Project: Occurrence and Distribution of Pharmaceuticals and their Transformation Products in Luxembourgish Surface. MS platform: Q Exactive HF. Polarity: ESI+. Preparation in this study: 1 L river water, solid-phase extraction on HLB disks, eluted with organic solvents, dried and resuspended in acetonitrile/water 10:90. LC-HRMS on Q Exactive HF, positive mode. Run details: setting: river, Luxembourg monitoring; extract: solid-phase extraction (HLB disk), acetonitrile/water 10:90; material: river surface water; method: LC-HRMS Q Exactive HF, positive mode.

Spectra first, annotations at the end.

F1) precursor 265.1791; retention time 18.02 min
peaks = [(265.179,100,"C16H25O3+ (precursor)"),(119.086,47,"C9H11+ (C7H14O3 lost)"),(247.169,44,"C16H23O2+ (H2O lost)"),(247.111,29),(219.174,22,"C15H23O+ (CH2O2 lost)"),(143.085,21,"C11H11+ (C5H14O3 lost)"),(91.054,20,"C7H7+ (C9H18O3 lost)"),(229.101,20),(205.159,19,"C14H21O+ (C2H4O2 lost)"),(187.148,16,"C14H19+ (C2H6O3 lost)"),(248.065,16),(95.085,14,"C7H11+ (C9H14O3 lost)"),(109.101,13,"C8H13+ (C8H12O3 lost)"),(233.153,12,"C15H21O2+ (CH4O lost)"),(219.117,12),(201.164,11,"C15H21+ (CH2O2 + H2O lost)"),(123.117,11,"C9H15+ (C7H10O3 lost)"),(107.086,10,"C8H11+ (C8H14O3 lost)"),(229.158,10,"C16H21O+ (2 H2O lost)"),(121.101,9,"C9H13+ (C7H12O3 lost)"),(57.070,9,"C4H9+"),(187.075,9),(221.132,8),(177.091,8,"C11H13O2+ (C5H12O lost)"),(147.117,8,"C11H15+ (C5H10O3 lost)"),(125.096,7,"C8H13O+ (C8H12O2 lost)"),(161.132,7,"C12H17+ (C4H8O3 lost)"),(145.101,7,"C11H13+ (C5H12O3 lost)")]
F2) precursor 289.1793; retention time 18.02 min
peaks = [(289.178,100,"C18H25O3+ (precursor)"),(271.169,31,"C18H23O2+ (H2O lost)"),(271.205,16),(229.158,15,"C16H21O+ (C2H4O2 lost)"),(243.174,14,"C17H23O+ (CH2O2 lost)"),(109.101,11,"C8H13+ (C10H12O3 lost)"),(107.085,10,"C8H11+ (C10H14O3 lost)"),(121.101,10,"C9H13+ (C9H12O3 lost)"),(271.132,10),(95.086,10,"C7H11+ (C11H14O3 lost)"),(159.117,9,"C12H15+ (C6H10O3 lost)"),(81.070,9,"C6H9+"),(257.154,9,"C17H21O2+ (CH4O lost)"),(145.101,8,"C11H13+ (C7H12O3 lost)"),(135.117,8,"C10H15+ (C8H10O3 lost)"),(173.133,7,"C13H17+ (C5H8O3 lost)"),(231.137,7,"C15H19O2+ (C3H6O lost)"),(175.112,7,"C12H15O+ (C6H10O2 lost)"),(229.122,7,"C15H17O2+ (C3H8O lost)"),(275.163,7,"C17H23O3+ (CH2 lost)"),(243.210,7),(229.195,6),(253.159,6,"C18H21O+ (2 H2O lost)"),(73.065,6,"C4H9O+"),(253.195,6),(185.132,6,"C14H17+ (C4H8O3 lost)"),(83.086,6,"C6H11+"),(133.101,6,"C10H13+ (C8H12O3 lost)")]
F3) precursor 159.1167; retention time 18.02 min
peaks = [(159.117,100,"C12H15+ (precursor)"),(131.086,12,"C10H11+ (C2H4 lost)"),(131.118,8),(117.070,7,"C9H9+ (C3H6 lost)"),(144.093,3,"C11H12+•"),(105.070,2,"C8H9+ (C4H6 lost)"),(72.044,1),(129.070,1,"C10H9+ (C2H6 lost)"),(90.977,1),(119.085,1,"C9H11+ (C3H4 lost)"),(157.102,1),(127.075,1),(91.054,1,"C7H7+ (C5H8 lost)"),(99.080,1),(126.972,1),(131.049,1),(112.956,1),(114.066,1),(122.880,1),(67.054,1,"C5H7+ (C7H8 lost)"),(135.120,1)]
F4) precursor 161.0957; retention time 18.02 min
peaks = [(161.096,100,"C11H13O+ (precursor)"),(119.085,19,"C9H11+ (C2H2O lost)"),(105.070,16,"C8H9+ (C3H4O lost)"),(133.101,14,"C10H13+ (CO lost)"),(133.065,11,"C9H9O+ (C2H4 lost)"),(146.974,5),(143.086,4,"C11H11+ (H2O lost)"),(91.054,4,"C7H7+ (C4H6O lost)"),(132.959,3),(81.070,3,"C6H9+ (C5H4O lost)"),(128.977,2),(117.070,2,"C9H9+ (C2H4O lost)"),(96.938,2),(101.060,2),(146.073,2),(93.070,1,"C7H9+ (C4H4O lost)"),(129.054,1),(128.964,1),(114.948,1),(55.054,1,"C4H7+ (C7H6O lost)"),(107.086,1),(159.116,1),(67.054,1),(131.085,1),(105.033,1),(143.049,1),(155.884,1)]
F5) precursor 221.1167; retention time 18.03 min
peaks = [(221.117,100,"C13H17O3+ (precursor)"),(143.085,56,"C11H11+ (C2H6O3 lost)"),(175.148,33),(165.055,32,"C9H9O3+ (C4H8 lost)"),(161.132,28),(91.054,24,"C7H7+ (C6H10O3 lost)"),(193.122,23,"C12H17O2+ (CO lost)"),(203.143,23),(137.060,18,"C8H9O2+ (C5H8O lost)"),(105.070,13,"C8H9+ (C5H8O3 lost)"),(147.117,12,"C11H15+ (C2H2O3 lost)"),(133.101,12,"C10H13+ (C3H4O3 lost)"),(203.180,11),(119.086,11,"C9H11+ (C4H6O3 lost)"),(111.080,11,"C7H11O+ (C6H6O2 lost)"),(57.070,11,"C4H9+ (C9H8O3 lost)"),(193.159,8),(191.143,8),(95.086,7,"C7H11+ (C6H6O3 lost)"),(107.085,7,"C8H11+ (C5H6O3 lost)"),(121.101,7,"C9H13+ (C4H4O3 lost)"),(109.101,7,"C8H13+ (C5H4O3 lost)"),(165.091,7,"C10H13O2+ (C3H4O lost)"),(175.112,6,"C12H15O+ (CH2O2 lost)"),(135.117,6,"C10H15+ (C3H2O3 lost)"),(161.096,6,"C11H13O+ (C2H4O2 lost)"),(151.112,5,"C10H15O+ (C3H2O2 lost)"),(185.133,5)]
F6) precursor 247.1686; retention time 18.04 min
peaks = [(247.169,100,"C16H23O2+ (precursor)"),(187.148,30,"C14H19+ (C2H4O2 lost)"),(201.164,23,"C15H21+ (CH2O2 lost)"),(229.159,23,"C16H21O+ (H2O lost)"),(229.122,18),(205.158,14,"C14H21O+ (C2H2O lost)"),(173.132,13,"C13H17+ (C3H6O2 lost)"),(145.101,13,"C11H13+ (C5H10O2 lost)"),(201.128,12,"C14H17O+ (C2H6O lost)"),(173.096,12,"C12H13O+ (C4H10O lost)"),(159.117,12,"C12H15+ (C4H8O2 lost)"),(187.112,10,"C13H15O+ (C3H8O lost)"),(95.085,10,"C7H11+ (C9H12O2 lost)"),(119.085,10,"C9H11+ (C7H12O2 lost)"),(147.117,9,"C11H15+ (C5H8O2 lost)"),(109.101,8,"C8H13+ (C8H10O2 lost)"),(219.174,8,"C15H23O+ (CO lost)"),(133.101,8,"C10H13+ (C6H10O2 lost)"),(131.085,7,"C10H11+ (C6H12O2 lost)"),(185.132,7,"C14H17+ (C2H6O2 lost)"),(121.101,7,"C9H13+ (C7H10O2 lost)"),(229.101,7),(161.132,7,"C12H17+ (C4H6O2 lost)"),(191.106,6,"C12H15O2+ (C4H8 lost)"),(219.116,6),(205.122,6,"C13H17O2+ (C3H6 lost)"),(211.148,6,"C16H19+ (2 H2O lost)"),(107.085,6,"C8H11+ (C8H12O2 lost)")]
F7) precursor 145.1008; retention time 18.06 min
peaks = [(145.101,100,"C11H13+ (precursor)"),(117.070,12,"C9H9+ (C2H4 lost)"),(105.070,6,"C8H9+ (C3H4 lost)"),(130.078,6,"C10H10+•"),(73.065,4),(115.054,3,"C9H7+ (C2H6 lost)"),(143.086,2),(142.095,2),(55.054,1,"C4H7+ (C7H6 lost)"),(91.054,1,"C7H7+ (C4H6 lost)"),(69.019,1),(54.897,1)]
F8) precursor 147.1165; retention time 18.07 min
peaks = [(147.117,100,"C11H15+ (precursor)"),(119.085,37,"C9H11+ (C2H4 lost)"),(105.070,21,"C8H9+ (C3H6 lost)"),(91.054,8,"C7H7+ (C4H8 lost)"),(145.101,3),(55.054,2,"C4H7+ (C7H8 lost)"),(68.986,2)]
F9) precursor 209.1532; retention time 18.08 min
peaks = [(209.153,100,"C13H21O2+ (precursor)"),(149.132,62,"C11H17+ (C2H4O2 lost)"),(163.148,37,"C12H19+ (CH2O2 lost)"),(191.143,35,"C13H19O+ (H2O lost)"),(107.086,18,"C8H11+ (C5H10O2 lost)"),(135.117,18,"C10H15+ (C3H6O2 lost)"),(95.085,18,"C7H11+ (C6H10O2 lost)"),(153.091,15,"C9H13O2+ (C4H8 lost)"),(121.101,15,"C9H13+ (C4H8O2 lost)"),(181.101,14),(81.070,13,"C6H9+ (C7H12O2 lost)"),(173.133,13,"C13H17+ (2 H2O lost)"),(109.101,13,"C8H13+ (C5H8O2 lost)"),(93.070,12,"C7H9+ (C6H12O2 lost)"),(194.073,9),(123.117,9,"C9H15+ (C4H6O2 lost)"),(149.096,9,"C10H13O+ (C3H8O lost)"),(147.117,8,"C11H15+ (C2H6O2 lost)"),(167.085,7),(165.127,7,"C11H17O+ (C2H4O lost)"),(69.070,7,"C5H9+ (C8H12O2 lost)"),(151.112,6,"C10H15O+ (C3H6O lost)"),(135.080,6,"C9H11O+ (C4H10O lost)"),(139.075,6,"C8H11O2+ (C5H10 lost)"),(163.112,6,"C11H15O+ (C2H6O lost)"),(133.101,5,"C10H13+ (C3H8O2 lost)"),(71.049,5,"C4H7O+ (C9H14O lost)"),(194.109,5)]
F10) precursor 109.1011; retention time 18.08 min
peaks = [(109.101,100,"C8H13+ (precursor)"),(67.054,82,"C5H7+ (C3H6 lost)"),(81.070,35,"C6H9+ (C2H4 lost)"),(79.054,8,"C6H7+ (C2H6 lost)"),(94.041,7),(55.054,4,"C4H7+ (C4H6 lost)"),(91.054,3),(107.085,3),(69.070,2),(53.039,2),(105.045,2),(60.017,1),(107.081,1)]
F11) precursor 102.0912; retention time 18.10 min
peaks = [(102.091,100,"C5H12NO+ (precursor)"),(58.065,13,"C3H8N+ (C2H4O lost)"),(74.060,10,"C3H8NO+ (C2H4 lost)"),(74.096,8,"C4H12N+ (CO lost)"),(56.050,4,"C3H6N+ (C2H6O lost)"),(85.028,3),(60.045,1,"C2H6NO+ (C3H6 lost)"),(84.044,1),(72.081,1,"C4H10N+ (CH2O lost)"),(57.070,1,"C4H9+ (CH3NO lost)"),(84.081,1,"C5H10N+ (H2O lost)"),(73.965,1)]
F12) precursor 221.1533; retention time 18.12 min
peaks = [(221.153,100,"C14H21O2+ (precursor)"),(175.148,53,"C13H19+ (CH2O2 lost)"),(161.132,51,"C12H17+ (C2H4O2 lost)"),(203.143,33,"C14H19O+ (H2O lost)"),(129.070,24),(111.080,20,"C7H11O+ (C7H10O lost)"),(119.086,19,"C9H11+ (C5H10O2 lost)"),(147.117,18,"C11H15+ (C3H6O2 lost)"),(203.179,16),(133.101,14,"C10H13+ (C4H8O2 lost)"),(121.101,12,"C9H13+ (C5H8O2 lost)"),(95.086,12,"C7H11+ (C7H10O2 lost)"),(191.143,11,"C13H19O+ (CH2O lost)"),(105.070,11,"C8H9+ (C6H12O2 lost)"),(143.085,11,"C11H11+ (C3H10O2 lost)"),(107.085,10,"C8H11+ (C6H10O2 lost)"),(165.055,10),(193.159,10,"C13H21O+ (CO lost)"),(135.117,10,"C10H15+ (C4H6O2 lost)"),(165.091,9,"C10H13O2+ (C4H8 lost)"),(185.133,9,"C14H17+ (2 H2O lost)"),(81.070,8,"C6H9+ (C8H12O2 lost)"),(193.122,8,"C12H17O2+ (C2H4 lost)"),(109.101,8,"C8H13+ (C6H8O2 lost)"),(161.096,8,"C11H13O+ (C3H8O lost)"),(123.117,7,"C9H15+ (C5H6O2 lost)"),(91.054,7,"C7H7+ (C7H14O2 lost)"),(159.117,7,"C12H15+ (C2H6O2 lost)")]
F13) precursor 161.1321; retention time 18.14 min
peaks = [(161.132,100,"C12H17+ (precursor)"),(119.086,24,"C9H11+ (C3H6 lost)"),(105.070,20,"C8H9+ (C4H8 lost)"),(133.101,19,"C10H13+ (C2H4 lost)"),(133.065,13),(146.974,8),(91.054,4,"C7H7+ (C5H10 lost)"),(132.959,4),(143.086,3),(81.070,3,"C6H9+ (C6H8 lost)"),(128.977,2),(114.948,2),(93.070,2,"C7H9+ (C5H8 lost)"),(96.938,2),(101.060,2),(117.070,2,"C9H9+ (C3H8 lost)"),(69.070,1,"C5H9+ (C7H8 lost)"),(79.054,1,"C6H7+ (C6H10 lost)"),(102.948,1),(129.054,1),(146.073,1),(67.054,1),(159.117,1),(69.034,1),(128.964,1),(95.085,1)]
F14) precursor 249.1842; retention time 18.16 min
peaks = [(249.184,100,"C16H25O2+ (precursor)"),(231.174,76,"C16H23O+ (H2O lost)"),(161.096,29,"C11H13O+ (C5H12O lost)"),(189.164,27,"C14H21+ (C2H4O2 lost)"),(175.148,18,"C13H19+ (C3H6O2 lost)"),(133.101,14,"C10H13+ (C6H12O2 lost)"),(203.179,14,"C15H23+ (CH2O2 lost)"),(147.117,11,"C11H15+ (C5H10O2 lost)"),(119.085,10,"C9H11+ (C7H14O2 lost)"),(231.138,10),(191.143,10,"C13H19O+ (C3H6O lost)"),(121.101,9,"C9H13+ (C7H12O2 lost)"),(213.164,9,"C16H21+ (2 H2O lost)"),(189.127,9,"C13H17O+ (C3H8O lost)"),(95.086,9,"C7H11+ (C9H14O2 lost)"),(105.070,8,"C8H9+ (C8H16O2 lost)"),(193.122,8,"C12H17O2+ (C4H8 lost)"),(203.143,8,"C14H19O+ (C2H6O lost)"),(175.112,8,"C12H15O+ (C4H10O lost)"),(231.117,8),(121.065,7,"C8H9O+ (C8H16O lost)"),(161.132,7,"C12H17+ (C4H8O2 lost)"),(109.101,7,"C8H13+ (C8H12O2 lost)"),(107.086,7,"C8H11+ (C8H14O2 lost)"),(173.132,6,"C13H17+ (C3H8O2 lost)"),(165.127,6,"C11H17O+ (C5H8O lost)"),(207.174,6,"C14H23O+ (C2H2O lost)"),(123.117,6,"C9H15+ (C7H10O2 lost)")]
F15) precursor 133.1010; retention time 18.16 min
peaks = [(133.101,100,"C10H13+ (precursor)"),(105.070,45,"C8H9+ (C2H4 lost)"),(91.054,10,"C7H7+ (C3H6 lost)"),(105.003,5),(119.019,4),(131.085,3),(118.967,2),(118.078,2),(81.111,2),(93.070,2)]
F16) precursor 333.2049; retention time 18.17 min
peaks = [(333.204,100,"C20H29O4+ (precursor)"),(315.194,24,"C20H27O3+ (H2O lost)"),(287.200,15,"C19H27O2+ (CH2O2 lost)"),(107.086,13,"C8H11+"),(315.231,12),(109.101,11,"C8H13+"),(95.086,10,"C7H11+"),(269.189,9,"C19H25O+ (CH2O2 + H2O lost)"),(273.185,9,"C18H25O2+ (C2H4O2 lost)"),(297.184,9,"C20H25O2+ (2 H2O lost)"),(315.140,9),(121.101,8,"C9H13+"),(145.101,8,"C11H13+ (C9H16O4 lost)"),(135.117,7,"C10H15+ (C10H14O4 lost)"),(135.081,7,"C9H11O+ (C11H18O3 lost)"),(297.221,7),(167.107,6,"C10H15O2+ (C10H14O2 lost)"),(133.101,6,"C10H13+"),(159.117,6,"C12H15+ (C8H14O4 lost)"),(81.070,6,"C6H9+"),(255.174,5,"C18H23O+ (C2H6O3 lost)"),(147.117,5,"C11H15+ (C9H14O4 lost)"),(173.133,5,"C13H17+ (C7H12O4 lost)"),(93.070,5,"C7H9+"),(123.117,5,"C9H15+"),(119.086,5,"C9H11+"),(122.081,5),(157.101,5,"C12H13+ (C8H16O4 lost)")]
F17) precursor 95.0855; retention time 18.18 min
peaks = [(95.086,100,"C7H11+ (precursor)"),(67.054,56,"C5H7+ (C2H4 lost)"),(55.054,13,"C4H7+ (C3H4 lost)"),(93.070,11),(65.039,3,"C5H5+ (C2H6 lost)"),(91.054,2),(53.039,1)]
F18) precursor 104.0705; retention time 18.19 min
peaks = [(56.050,100,"C3H6N+ (CH4O2 lost)"),(58.065,56,"C3H8N+ (CH2O2 lost)"),(104.071,50,"C4H10NO2+ (precursor)"),(72.044,13,"C3H6NO+ (CH4O lost)"),(86.060,10,"C4H8NO+ (H2O lost)"),(74.060,9,"C3H8NO+ (CH2O lost)"),(87.068,8),(76.076,6,"C3H10NO+ (CO lost)"),(60.081,4),(86.896,4),(84.972,4),(88.071,3)]
F19) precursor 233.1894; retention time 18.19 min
peaks = [(233.190,100,"C16H25O+ (precursor)"),(191.143,55,"C13H19O+ (C3H6 lost)"),(187.148,54,"C14H19+ (C2H6O lost)"),(215.143,54),(173.133,32,"C13H17+ (C3H8O lost)"),(177.091,26),(95.086,26,"C7H11+ (C9H14O lost)"),(113.096,24,"C7H13O+ (C9H12 lost)"),(215.179,23,"C16H23+ (H2O lost)"),(159.117,23,"C12H15+ (C4H10O lost)"),(119.086,22,"C9H11+ (C7H14O lost)"),(145.101,19,"C11H13+ (C5H12O lost)"),(177.128,18,"C12H17O+ (C4H8 lost)"),(205.159,17,"C14H21O+ (C2H4 lost)"),(109.101,17,"C8H13+ (C8H12O lost)"),(189.164,17,"C14H21+ (C2H4O lost)"),(121.101,17,"C9H13+ (C7H12O lost)"),(133.101,16,"C10H13+ (C6H12O lost)"),(175.148,15,"C13H19+ (C3H6O lost)"),(147.117,13,"C11H15+ (C5H10O lost)"),(105.070,13,"C8H9+ (C8H16O lost)"),(81.070,12,"C6H9+ (C10H16O lost)"),(131.086,11,"C10H11+ (C6H14O lost)"),(107.086,11,"C8H11+ (C8H14O lost)"),(163.112,10,"C11H15O+ (C5H10 lost)"),(161.132,10,"C12H17+ (C4H8O lost)"),(187.112,9),(173.096,9)]
F20) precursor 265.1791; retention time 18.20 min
peaks = [(265.179,100,"C16H25O3+ (precursor)"),(247.169,41,"C16H23O2+ (H2O lost)"),(205.159,34,"C14H21O+ (C2H4O2 lost)"),(219.174,32,"C15H23O+ (CH2O2 lost)"),(119.086,30,"C9H11+ (C7H14O3 lost)"),(187.148,22,"C14H19+ (C2H6O3 lost)"),(95.085,21,"C7H11+ (C9H14O3 lost)"),(237.127,20),(109.101,19,"C8H13+ (C8H12O3 lost)"),(219.117,16),(247.111,16),(81.070,15,"C6H9+ (C10H16O3 lost)"),(121.101,14,"C9H13+ (C7H12O3 lost)"),(233.153,14,"C15H21O2+ (CH4O lost)"),(107.086,12,"C8H11+ (C8H14O3 lost)"),(125.096,12,"C8H13O+ (C8H12O2 lost)"),(201.164,11,"C15H21+ (CH2O2 + H2O lost)"),(251.164,11,"C15H23O3+ (CH2 lost)"),(123.117,11,"C9H15+ (C7H10O3 lost)"),(145.101,10,"C11H13+ (C5H12O3 lost)"),(229.158,10,"C16H21O+ (2 H2O lost)"),(159.117,10,"C12H15+ (C4H10O3 lost)"),(177.091,10,"C11H13O2+ (C5H12O lost)"),(57.070,9,"C4H9+"),(133.101,9,"C10H13+ (C6H12O3 lost)"),(149.096,9,"C10H13O+ (C6H12O2 lost)"),(147.117,9,"C11H15+ (C5H10O3 lost)"),(69.070,8,"C5H9+ (C11H16O3 lost)")]
F21) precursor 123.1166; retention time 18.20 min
peaks = [(81.070,100,"C6H9+ (C3H6 lost)"),(123.117,94,"C9H15+ (precursor)"),(106.944,48),(105.074,41),(108.959,30),(95.086,29,"C7H11+ (C2H4 lost)"),(67.054,18,"C5H7+ (C4H8 lost)"),(57.053,14),(56.050,11),(120.959,9),(80.049,8),(108.057,7),(95.951,7),(93.936,6),(57.070,6,"C4H9+ (C5H6 lost)"),(95.049,6),(79.054,6,"C6H7+ (C3H8 lost)"),(94.943,5),(77.941,5),(58.037,4),(60.938,4),(111.946,3),(57.917,3),(121.091,3),(108.053,3)]
F22) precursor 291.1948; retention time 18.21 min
peaks = [(291.194,100,"C18H27O3+ (precursor)"),(273.184,35,"C18H25O2+ (H2O lost)"),(245.189,17,"C17H25O+ (CH2O2 lost)"),(95.085,14,"C7H11+ (C11H16O3 lost)"),(273.147,11),(231.174,11,"C16H23O+ (C2H4O2 lost)"),(109.101,11,"C8H13+ (C10H14O3 lost)"),(121.101,10,"C9H13+ (C9H14O3 lost)"),(149.132,10,"C11H17+ (C7H10O3 lost)"),(147.117,10,"C11H15+ (C7H12O3 lost)"),(107.085,9,"C8H11+ (C10H16O3 lost)"),(123.117,9,"C9H15+ (C9H12O3 lost)"),(227.179,9,"C17H23+ (CH2O2 + H2O lost)"),(135.117,9,"C10H15+ (C8H12O3 lost)"),(81.070,8,"C6H9+"),(255.174,8,"C18H23O+ (2 H2O lost)"),(187.148,8,"C14H19+ (C4H8O3 lost)"),(213.164,8,"C16H21+ (C2H6O3 lost)"),(145.102,8,"C11H13+ (C7H14O3 lost)"),(231.137,7,"C15H19O2+ (C3H8O lost)"),(245.132,7),(259.168,7,"C17H23O2+ (CH4O lost)"),(133.101,6,"C10H13+ (C8H14O3 lost)"),(173.132,6,"C13H17+ (C5H10O3 lost)"),(159.117,6,"C12H15+ (C6H12O3 lost)"),(273.127,6),(189.127,6,"C13H17O+ (C5H10O2 lost)"),(83.085,6,"C6H11+")]

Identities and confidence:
F1 (265.1791): The ion is C16H25O3+. Confidence 1.00.
F2 (289.1793): The ion is C18H25O3+.
F3 (159.1167): The ion is C12H15+. Confidence 1.00.
F4 (161.0957): The ion is C11H13O+.
F5 (221.1167): The ion is C13H17O3+.
F6 (247.1686): The ion is C16H23O2+. Confidence 0.99.
F7 (145.1008): The ion is C11H13+.
F8 (147.1165): The ion is C11H15+.
F9 (209.1532): The ion is C13H21O2+.
F10 (109.1011): The ion is C8H13+.
F11 (102.0912): The ion is C5H12NO+.
F12 (221.1533): The ion is C14H21O2+. Confidence 1.00.
F13 (161.1321): The ion is C12H17+.
Candidates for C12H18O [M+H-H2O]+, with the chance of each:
  1-ethenyl-2-methyl-5-prop-1-en-2-ylcyclohex-2-en-1-ol, C=CC1(O)CC(C(=C)C)CC=C1C: 6%
  3-(6,6-dimethyl-2-bicyclo[3.1.1]hept-2-enyl)prop-2-en-1-ol, CC1(C)C2CC=C(C=CCO)C1C2: 4%
  none of these: 90%
F14 (249.1842): The ion is C16H25O2+.
F15 (133.1010): The ion is C10H13+.
F16 (333.2049): The ion is C20H29O4+.
F17 (95.0855): The ion is C7H11+.
Candidates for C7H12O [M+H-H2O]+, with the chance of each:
  2E,4Z-Heptadien-1-ol, CCC=CC=CCO: 11%
  none of these: 89%
F18 (104.0705): The ion is C4H10NO2+.
F19 (233.1894): The ion is C16H25O+. Confidence 1.00.
F20 (265.1791): The ion is C16H25O3+. Confidence 0.99.
F21 (123.1166): The ion is C9H15+.
F22 (291.1948): The ion is C18H27O3+.
